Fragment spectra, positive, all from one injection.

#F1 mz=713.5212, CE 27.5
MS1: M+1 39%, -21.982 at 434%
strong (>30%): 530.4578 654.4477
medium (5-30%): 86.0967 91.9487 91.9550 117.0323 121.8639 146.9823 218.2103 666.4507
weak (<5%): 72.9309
Lipid SM 32:1;O3 (C37H75N2O7P, [M+Na]+); chains and positions are not fixed. Retention 6.5 min.
Peak assignments: 86.0967 = C5H12N+; 146.9823 = C2H5NaO4P+; 218.2103 = C12H28NO2+; 654.4477 = C34H66NNaO7P+

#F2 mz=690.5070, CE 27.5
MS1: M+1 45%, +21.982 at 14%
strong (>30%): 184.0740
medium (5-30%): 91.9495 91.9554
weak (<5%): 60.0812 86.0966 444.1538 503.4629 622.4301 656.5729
[M+H]+ of PC 29:1, C37H72NO8P (rule-based lipid annotation). Retention 6.6 min.
Peak assignments: 86.0966 = C5H12N+; 184.0740 = C5H15NO4P+

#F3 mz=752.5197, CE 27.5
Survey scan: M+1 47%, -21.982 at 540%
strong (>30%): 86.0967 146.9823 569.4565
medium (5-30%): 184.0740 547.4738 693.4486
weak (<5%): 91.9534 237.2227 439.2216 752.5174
Composition C40H76NNaO8P+; not identified further. Class: Glycerophospholipids. Retention 7.4 min.
Peak assignments: 86.0967 = C5H12N+; 146.9823 = C2H5NaO4P+; 693.4486 = C37H67NaO8P+; 752.5174 = C40H76NNaO8P+ precursor

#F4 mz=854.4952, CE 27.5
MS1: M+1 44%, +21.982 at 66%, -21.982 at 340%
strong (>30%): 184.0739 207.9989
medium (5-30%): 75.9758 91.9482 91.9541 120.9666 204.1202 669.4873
C46H74NNaO10P+; most likely C46H74NO10P as [M+Na]+. No structure assigned. Class: Glycerophospholipids. Retention 6.8 min.
Peak assignments: 207.9989 = C3H8NNaO6P+

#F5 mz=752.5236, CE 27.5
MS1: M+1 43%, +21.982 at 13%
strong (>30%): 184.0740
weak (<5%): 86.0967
Lipid PC 34:5 (C42H74NO8P, [M+H]+); chains and positions are not fixed. Retention 6.5 min.
Peak assignments: 184.0740 = C5H15NO4P+

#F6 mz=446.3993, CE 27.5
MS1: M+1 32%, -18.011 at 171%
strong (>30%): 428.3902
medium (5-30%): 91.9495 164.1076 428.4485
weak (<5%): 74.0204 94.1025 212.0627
Composition C29H52NO2+; not identified further. Retention 6.4 min.
Peak assignments: 164.1076 = C10H14NO+; 428.3902 = C29H50NO+

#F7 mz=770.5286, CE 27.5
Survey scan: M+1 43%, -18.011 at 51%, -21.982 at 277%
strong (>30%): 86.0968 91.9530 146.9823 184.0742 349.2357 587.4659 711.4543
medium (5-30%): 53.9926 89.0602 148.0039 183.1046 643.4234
Composition C40H78NNaO9P+; not identified further. Class: Glycerophospholipids. Another ion of the same compound would help confirm this. Retention 7.0 min.
Peak assignments: 86.0968 = C5H12N+; 146.9823 = C2H5NaO4P+; 711.4543 = C37H69NaO9P+

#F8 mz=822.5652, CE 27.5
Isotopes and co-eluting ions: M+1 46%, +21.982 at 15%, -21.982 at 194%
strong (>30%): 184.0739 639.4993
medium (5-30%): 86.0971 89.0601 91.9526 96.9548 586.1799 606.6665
Composition C44H82NNaO9P+; not identified further. Class: Glycerophospholipids. Another ion of the same compound would help confirm this. Retention 6.5 min.
Peak assignments: 86.0971 = C5H12N+

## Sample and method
Organism: Mus musculus
Acquired on: Thermo Q Exactive Orbitrap
Run details: treatment: vehicle; medium: linoleic acid-enriched diet; material: blood plasma; diet: LA; chromatography: Reversed phase; Thermo Acclaim C30 (150 x 2.1mm,3um); sample source: Plasma
Project: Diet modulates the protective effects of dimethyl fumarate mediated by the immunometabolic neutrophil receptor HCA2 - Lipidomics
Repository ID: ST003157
